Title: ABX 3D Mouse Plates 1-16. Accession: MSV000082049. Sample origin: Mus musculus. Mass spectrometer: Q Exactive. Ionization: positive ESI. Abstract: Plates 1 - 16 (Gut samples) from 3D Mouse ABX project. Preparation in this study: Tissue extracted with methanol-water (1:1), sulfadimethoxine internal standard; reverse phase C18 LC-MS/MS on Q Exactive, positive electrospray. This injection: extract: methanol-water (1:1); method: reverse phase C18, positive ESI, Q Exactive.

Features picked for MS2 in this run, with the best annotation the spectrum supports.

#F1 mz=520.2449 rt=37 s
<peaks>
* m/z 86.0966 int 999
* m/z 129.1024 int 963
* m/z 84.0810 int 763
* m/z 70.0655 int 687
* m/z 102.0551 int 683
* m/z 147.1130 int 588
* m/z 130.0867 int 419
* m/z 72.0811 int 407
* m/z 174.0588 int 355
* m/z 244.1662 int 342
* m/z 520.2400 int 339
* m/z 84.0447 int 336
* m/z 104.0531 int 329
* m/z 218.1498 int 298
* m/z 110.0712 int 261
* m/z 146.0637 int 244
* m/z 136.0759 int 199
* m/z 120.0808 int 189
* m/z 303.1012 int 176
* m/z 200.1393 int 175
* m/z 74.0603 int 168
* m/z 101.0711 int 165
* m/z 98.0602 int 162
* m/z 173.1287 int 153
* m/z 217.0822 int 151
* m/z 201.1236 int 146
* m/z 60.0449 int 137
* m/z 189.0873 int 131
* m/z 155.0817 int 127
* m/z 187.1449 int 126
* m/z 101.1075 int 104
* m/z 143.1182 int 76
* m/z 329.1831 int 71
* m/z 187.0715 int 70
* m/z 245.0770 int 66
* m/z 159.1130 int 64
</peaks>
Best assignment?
Likely formula C21H37N5O8S ([M+H]+, ion C21H38N5O8S+). Likely class: Polypeptides.
Fragment ions: m/z 60.0449 C2H6NO+; m/z 70.0655 C4H8N+; m/z 72.0811 C4H10N+; m/z 74.0603 C3H8NO+; m/z 84.0447 C4H6NO+; m/z 84.0810 C5H10N+; m/z 86.0966 C5H12N+; m/z 98.0602 C5H8NO+; m/z 101.0711 C4H9N2O+; m/z 101.1075 C5H13N2+; m/z 102.0551 C4H8NO2+; m/z 104.0531 C4H10NS+; m/z 110.0712 C5H8N3+; m/z 120.0808 C8H10N+; m/z 130.0867 C6H12NO2+; m/z 136.0759 C8H10NO+; m/z 143.1182 C7H15N2O+; m/z 146.0637 C6H12NOS+; m/z 147.1130 C6H15N2O2+; m/z 155.0817 C7H11N2O2+; m/z 159.1130 C7H15N2O2+; m/z 173.1287 C8H17N2O2+; m/z 174.0588 C7H12NO2S+; m/z 187.0715 C7H11N2O4+; m/z 187.1449 C9H19N2O2+; m/z 189.0873 C7H13N2O4+; m/z 200.1393 C9H18N3O2+; m/z 201.1236 C9H17N2O3+; m/z 217.0822 C8H13N2O5+; m/z 218.1498 C9H20N3O3+; m/z 244.1662 C11H22N3O3+; m/z 245.0770 C9H13N2O6+; m/z 303.1012 C12H19N2O5S+; m/z 329.1831 C14H25N4O5+; m/z 520.2400 precursor
Structure candidates for C21H37N5O8S [M+H]+, most likely first: CSCCC(NC(C)=O)C(=O)NC(CCC(=O)O)C(=O)NC(C)C(=O)NC(CCCCN)C(=O)O (in silico): 22%; none of these: 78%

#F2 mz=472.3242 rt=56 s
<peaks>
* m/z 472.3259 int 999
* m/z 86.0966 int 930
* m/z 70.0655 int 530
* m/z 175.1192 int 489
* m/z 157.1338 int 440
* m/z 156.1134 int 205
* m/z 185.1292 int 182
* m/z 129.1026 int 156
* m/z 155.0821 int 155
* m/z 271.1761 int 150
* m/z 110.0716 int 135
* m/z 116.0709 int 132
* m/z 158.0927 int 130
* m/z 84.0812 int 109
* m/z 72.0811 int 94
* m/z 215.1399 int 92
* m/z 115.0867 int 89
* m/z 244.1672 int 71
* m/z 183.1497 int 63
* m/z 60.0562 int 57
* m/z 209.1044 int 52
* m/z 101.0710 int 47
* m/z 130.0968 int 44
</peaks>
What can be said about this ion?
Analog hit: leucylisoleucylarginine | CCC(C)C(NC(=O)C(N)CC(C)C)C(=O)NC(CCCN=C(N)N)C(=O)O | [M+H]+ | delta +71.0371 | +C3H5NO. That gives C21H41N7O5 ([M+H]+). The scaffold is a hypothesis.
Fragment ions: m/z 70.0655 C4H8N+; m/z 72.0811 C4H10N+; m/z 84.0812 C5H10N+; m/z 86.0966 C5H12N+; m/z 101.0710 C4H9N2O+; m/z 110.0716 C5H8N3+; m/z 115.0867 C5H11N2O+; m/z 116.0709 C5H10NO2+; m/z 155.0821 C7H11N2O2+; m/z 156.1134 C7H14N3O+; m/z 157.1338 C8H17N2O+; m/z 158.0927 C6H12N3O2+; m/z 175.1192 C6H15N4O2+; m/z 271.1761 C12H23N4O3+; m/z 472.3259 precursor

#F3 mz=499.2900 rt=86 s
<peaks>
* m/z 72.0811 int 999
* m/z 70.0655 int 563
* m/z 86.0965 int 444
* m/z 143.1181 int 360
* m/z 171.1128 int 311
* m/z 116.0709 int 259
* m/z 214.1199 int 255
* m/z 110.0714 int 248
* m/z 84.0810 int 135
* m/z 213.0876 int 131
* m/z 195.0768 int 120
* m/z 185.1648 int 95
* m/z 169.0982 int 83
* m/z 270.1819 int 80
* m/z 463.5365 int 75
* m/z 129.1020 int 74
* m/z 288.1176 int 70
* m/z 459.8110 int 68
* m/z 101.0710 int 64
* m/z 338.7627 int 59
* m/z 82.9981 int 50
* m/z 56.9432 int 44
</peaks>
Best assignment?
Likely formula C22H38N6O7 ([M+H]+, ion C22H39N6O7+).
Fragment ions: m/z 70.0655 C4H8N+; m/z 72.0811 C4H10N+; m/z 82.9981 H3O5+; m/z 84.0810 C5H10N+; m/z 86.0965 C5H12N+; m/z 101.0710 C4H9N2O+; m/z 110.0714 C5H8N3+; m/z 116.0709 C5H10NO2+; m/z 143.1181 C7H15N2O+; m/z 169.0982 C8H13N2O2+; m/z 171.1128 C8H15N2O2+; m/z 185.1648 C10H21N2O+; m/z 195.0768 C9H11N2O3+; m/z 213.0876 C9H13N2O4+; m/z 270.1819 C13H24N3O3+
Structure candidates for C22H38N6O7 [M+H]+, most likely first: CC(C)CC(NC(=O)CN)C(=O)NC(C(=O)NC(CC(N)=O)C(=O)N1CCCC1C(=O)O)C(C)C (in silico): 11%; none of these: 89%

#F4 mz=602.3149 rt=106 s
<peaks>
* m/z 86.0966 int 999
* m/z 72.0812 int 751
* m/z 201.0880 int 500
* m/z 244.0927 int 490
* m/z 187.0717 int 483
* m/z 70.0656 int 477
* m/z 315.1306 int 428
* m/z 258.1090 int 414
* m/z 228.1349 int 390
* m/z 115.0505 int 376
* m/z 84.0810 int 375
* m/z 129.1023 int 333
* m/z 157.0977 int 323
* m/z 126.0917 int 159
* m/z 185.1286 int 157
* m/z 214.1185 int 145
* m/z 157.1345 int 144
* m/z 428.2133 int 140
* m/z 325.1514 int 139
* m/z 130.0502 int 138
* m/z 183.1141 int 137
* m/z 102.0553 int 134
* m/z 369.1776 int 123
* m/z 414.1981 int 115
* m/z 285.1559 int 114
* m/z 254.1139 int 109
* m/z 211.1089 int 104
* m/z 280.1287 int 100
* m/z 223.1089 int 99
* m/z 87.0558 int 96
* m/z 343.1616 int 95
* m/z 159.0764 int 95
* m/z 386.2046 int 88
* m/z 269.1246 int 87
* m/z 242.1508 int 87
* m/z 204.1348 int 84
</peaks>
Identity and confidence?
Likely formula C25H43N7O10 ([M+H]+, ion C25H44N7O10+). Likely class: Polypeptides.
Fragment ions: m/z 70.0656 C4H8N+; m/z 72.0812 C4H10N+; m/z 84.0810 C5H10N+; m/z 86.0966 C5H12N+; m/z 87.0558 C3H7N2O+; m/z 102.0553 C4H8NO2+; m/z 115.0505 C4H7N2O2+; m/z 126.0917 C7H12NO+; m/z 130.0502 C5H8NO3+; m/z 157.0977 C7H13N2O2+; m/z 157.1345 C8H17N2O+; m/z 159.0764 C6H11N2O3+; m/z 185.1286 C9H17N2O2+; m/z 187.0717 C7H11N2O4+; m/z 204.1348 C8H18N3O3+; m/z 211.1089 C10H15N2O3+; m/z 214.1185 C9H16N3O3+; m/z 223.1089 C11H15N2O3+; m/z 228.1349 C10H18N3O3+; m/z 242.1508 C11H20N3O3+; m/z 244.0927 C9H14N3O5+; m/z 254.1139 C11H16N3O4+; m/z 258.1090 C10H16N3O5+; m/z 280.1287 C13H18N3O4+; m/z 315.1306 C12H19N4O6+; m/z 325.1514 C14H21N4O5+; m/z 386.2046 C16H28N5O6+; m/z 414.1981 C17H28N5O7+; m/z 428.2133 C18H30N5O7+

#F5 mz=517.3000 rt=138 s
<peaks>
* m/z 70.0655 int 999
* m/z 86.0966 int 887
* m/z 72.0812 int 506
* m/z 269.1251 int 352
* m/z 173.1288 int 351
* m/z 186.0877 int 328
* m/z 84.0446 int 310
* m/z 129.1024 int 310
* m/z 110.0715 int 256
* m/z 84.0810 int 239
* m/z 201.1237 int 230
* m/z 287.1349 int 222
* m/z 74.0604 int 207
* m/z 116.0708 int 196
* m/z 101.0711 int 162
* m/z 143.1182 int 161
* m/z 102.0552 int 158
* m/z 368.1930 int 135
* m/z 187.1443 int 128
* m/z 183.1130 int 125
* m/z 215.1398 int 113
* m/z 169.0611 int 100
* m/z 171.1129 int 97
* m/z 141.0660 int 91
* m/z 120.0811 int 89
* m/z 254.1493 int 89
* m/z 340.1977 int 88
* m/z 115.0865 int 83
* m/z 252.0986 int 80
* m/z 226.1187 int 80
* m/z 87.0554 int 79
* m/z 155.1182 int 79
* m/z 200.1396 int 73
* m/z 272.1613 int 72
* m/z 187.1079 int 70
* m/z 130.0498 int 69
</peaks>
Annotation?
Likely formula C22H40N6O8 ([M+H]+, ion C22H41N6O8+). Likely class: Carboxylic acids and derivatives.
Fragment ions: m/z 70.0655 C4H8N+; m/z 72.0812 C4H10N+; m/z 74.0604 C3H8NO+; m/z 84.0446 C4H6NO+; m/z 84.0810 C5H10N+; m/z 86.0966 C5H12N+; m/z 87.0554 C3H7N2O+; m/z 101.0711 C4H9N2O+; m/z 102.0552 C4H8NO2+; m/z 110.0715 C5H8N3+; m/z 115.0865 C5H11N2O+; m/z 116.0708 C5H10NO2+; m/z 120.0811 C8H10N+; m/z 130.0498 C5H8NO3+; m/z 141.0660 C6H9N2O2+; m/z 143.1182 C7H15N2O+; m/z 155.1182 C8H15N2O+; m/z 169.0611 C7H9N2O3+; m/z 171.1129 C8H15N2O2+; m/z 173.1288 C8H17N2O2+; m/z 183.1130 C9H15N2O2+; m/z 186.0877 C7H12N3O3+; m/z 187.1079 C8H15N2O3+; m/z 187.1443 C9H19N2O2+; m/z 200.1396 C9H18N3O2+; m/z 201.1237 C9H17N2O3+; m/z 215.1398 C10H19N2O3+; m/z 226.1187 C10H16N3O3+; m/z 252.0986 C11H14N3O4+; m/z 269.1251 C11H17N4O4+; m/z 272.1613 C12H22N3O4+; m/z 287.1349 C11H19N4O5+; m/z 368.1930 C16H26N5O5+

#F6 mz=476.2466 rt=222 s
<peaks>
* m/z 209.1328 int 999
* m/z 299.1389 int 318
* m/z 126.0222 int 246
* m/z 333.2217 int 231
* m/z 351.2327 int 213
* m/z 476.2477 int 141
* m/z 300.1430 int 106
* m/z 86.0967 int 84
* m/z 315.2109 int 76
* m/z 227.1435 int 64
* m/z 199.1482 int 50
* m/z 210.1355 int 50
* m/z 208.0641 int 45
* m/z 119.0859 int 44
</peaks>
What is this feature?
Ion formula C26H38NO5S+; adduct and structure open. Likely class: Steroids and steroid derivatives.
Fragment ions: m/z 86.0967 C5H12N+; m/z 119.0859 C9H11+; m/z 126.0222 C2H8NO3S+; m/z 199.1482 C15H19+; m/z 208.0641 C7H14NO4S+; m/z 209.1328 C16H17+; m/z 227.1435 C16H19O+; m/z 315.2109 C24H27+; m/z 333.2217 C24H29O+; m/z 351.2327 C24H31O2+; m/z 476.2477 precursor

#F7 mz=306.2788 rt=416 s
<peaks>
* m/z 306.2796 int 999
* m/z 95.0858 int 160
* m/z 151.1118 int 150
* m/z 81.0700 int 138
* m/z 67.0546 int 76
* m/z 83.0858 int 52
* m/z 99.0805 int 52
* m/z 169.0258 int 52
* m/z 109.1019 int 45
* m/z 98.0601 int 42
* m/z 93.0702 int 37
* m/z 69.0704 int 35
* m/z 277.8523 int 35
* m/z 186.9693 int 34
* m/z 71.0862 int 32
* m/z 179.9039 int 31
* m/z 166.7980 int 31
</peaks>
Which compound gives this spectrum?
Ion formula C20H36NO+; adduct and structure open.
Fragment ions: m/z 67.0546 C5H7+; m/z 69.0704 C5H9+; m/z 71.0862 C5H11+; m/z 81.0700 C6H9+; m/z 83.0858 C6H11+; m/z 93.0702 C7H9+; m/z 95.0858 C7H11+; m/z 98.0601 C5H8NO+; m/z 99.0805 C6H11O+; m/z 109.1019 C8H13+; m/z 151.1118 C10H15O+; m/z 306.2796 precursor

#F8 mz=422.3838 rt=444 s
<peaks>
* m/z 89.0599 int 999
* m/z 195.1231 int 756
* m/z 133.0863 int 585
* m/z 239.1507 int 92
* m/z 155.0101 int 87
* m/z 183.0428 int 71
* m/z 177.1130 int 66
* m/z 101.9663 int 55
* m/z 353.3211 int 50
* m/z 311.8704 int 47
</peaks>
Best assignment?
Likely formula C23H48O5 ([M+NH4]+, ion C23H52NO5+).
Fragment ions: m/z 195.1231 C8H19O5+
Structure candidates for C23H48O5 [M+NH4]+, most likely first: 2-[2-[2-(2-pentadecoxyethoxy)ethoxy]ethoxy]ethanol, CCCCCCCCCCCCCCCOCCOCCOCCOCCO: 48%; none of these: 52%

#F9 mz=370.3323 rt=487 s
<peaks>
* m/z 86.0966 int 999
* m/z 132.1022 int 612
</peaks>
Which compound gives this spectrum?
Likely formula C22H43NO3 ([M+H]+, ion C22H44NO3+). Likely class: Carboxylic acids and derivatives.
Fragment ions: m/z 86.0966 C5H12N+; m/z 132.1022 C6H14NO2+
Structure candidates for C22H43NO3 [M+H]+, most likely first: Leu-C16:0, CCCCCCCCCCCCCCCC(=O)NC(CC(C)C)C(=O)O: 30%; N-Palmitoyl isoleucine, CCCCCCCCCCCCCCCC(=O)NC(C(=O)O)C(C)CC: 9%; none of these: 61%

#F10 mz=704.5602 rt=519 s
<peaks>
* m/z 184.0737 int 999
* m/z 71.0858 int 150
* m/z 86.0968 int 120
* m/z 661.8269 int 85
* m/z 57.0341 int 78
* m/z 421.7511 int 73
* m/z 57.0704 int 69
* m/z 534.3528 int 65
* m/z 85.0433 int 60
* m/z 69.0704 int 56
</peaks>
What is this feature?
Lipid: PC O-31:1 (C39H78NO7P, [M+H]+).
Fragment ions: m/z 57.0341 C3H5O+; m/z 57.0704 C4H9+; m/z 69.0704 C5H9+; m/z 71.0858 C5H11+; m/z 86.0968 C5H12N+; m/z 184.0737 C5H15NO4P+
